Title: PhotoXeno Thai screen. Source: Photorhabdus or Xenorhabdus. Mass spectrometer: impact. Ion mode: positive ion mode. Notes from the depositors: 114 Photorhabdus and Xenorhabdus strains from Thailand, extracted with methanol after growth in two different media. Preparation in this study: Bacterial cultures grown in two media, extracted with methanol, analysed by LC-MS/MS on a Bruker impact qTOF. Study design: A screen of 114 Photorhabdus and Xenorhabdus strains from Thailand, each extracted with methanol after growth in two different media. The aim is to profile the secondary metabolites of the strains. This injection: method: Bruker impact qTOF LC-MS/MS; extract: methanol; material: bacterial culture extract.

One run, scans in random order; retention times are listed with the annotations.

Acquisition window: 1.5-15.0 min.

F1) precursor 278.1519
220.0882; 999
192.0931; 369
205.1012; 197 <C16H13+>
221.0923; 179
203.0851; 171 <C16H11+>
235.1119; 156 <C17H15O+>
200.1386; 141
149.0993; 76
193.0979; 68
204.0913; 68
228.1335; 63
155.1173; 59
191.0839; 52 <C15H11+>
141.1012; 43
236.1150; 35
166.0863; 34
231.0805; 34
194.1176; 32
Interpretation: Best formula C19H19NO as [M+H]+; not identified further. Elutes at 5.19 min.

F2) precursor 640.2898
640.2942; 999 <C30H43N5NaO9+ precursor>
428.1429; 197
542.3177; 190
312.1556; 135
330.1663; 103
213.1595; 101
342.2019; 72
325.1873; 63
185.1651; 53 <C10H21N2O+>
411.2245; 51
316.1865; 49
543.3211; 49
314.1711; 41
410.1331; 37
527.2823; 37
211.1440; 35
315.1740; 33
430.2309; 33
Interpretation: Ion formula C30H43N5NaO9+; adduct and structure open. This ion alone may not settle the call. Confidence 0.91. Elutes at 4.54 min.

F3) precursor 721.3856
360.1920; 999
245.1282; 573
217.1334; 453 <C13H17N2O+>
326.2068; 323
263.1392; 273
136.0750; 267 <C8H10NO+>
361.1934; 228
229.1559; 220
199.1439; 203 <C10H19N2O2+>
116.0703; 183 <C5H10NO2+>
523.2551; 174 <C28H35N4O6+>
120.0794; 161
425.1902; 157
171.1493; 138 <C9H19N2O+>
230.1139; 134
197.1275; 126 <C10H17N2O2+>
296.1971; 125
362.2054; 118
Interpretation: C38H53N6O8+; most likely C38H52N6O8 as [M+H]+. No structure assigned. Confidence 0.98. Elutes at 5.74 min.

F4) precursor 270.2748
158.1541; 999 <C9H20NO+>
102.0903; 328 <C5H12NO+>
159.1562; 102
180.0794; 74
167.0723; 55
214.2140; 39
Interpretation: C17H36NO+; most likely C17H35NO as [M+H]+. No structure assigned. Confidence 0.94. Elutes at 11.41 min.
Structure candidates for C17H35NO [M+H]+, most likely first: N-octylnonanamide, CCCCCCCCNC(=O)CCCCCCCC, p=14%; N-(2-ethylhexyl)-3,5,5-trimethylhexanamide, CCCCC(CC)CNC(=O)CC(C)CC(C)(C)C, p=9%; 7-methyl-N-octyloctanamide, CCCCCCCCNC(=O)CCCCCC(C)C, p=6%; not listed, p=71%

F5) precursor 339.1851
155.0426; 999
339.1889; 941 <C15H28N2NaO5+ precursor>
322.1624; 338 <C15H25NNaO5+>
323.1647; 120
225.1475; 117 <C13H21O3+>
250.1766; 113
138.0152; 68 <C4H5NNaO3+>
127.0161; 65
156.0435; 63
109.0363; 62 <C3H6N2NaO+>
220.0877; 55
134.9546; 52
171.0100; 46
97.9897; 38
293.1536; 33
Interpretation: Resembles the [M+Na]+ spectrum of 3-hydroxylauroyl asparagine (CCCCCCCCCC(O)CC(=O)NC(CC(N)=O)C(=O)O, m/z 353.2047); the precursor differs by -CH2. Ion C15H28N2NaO5+, neutral C15H28N2O5. The formula is firmer than the structure. Elutes at 7.02 min.
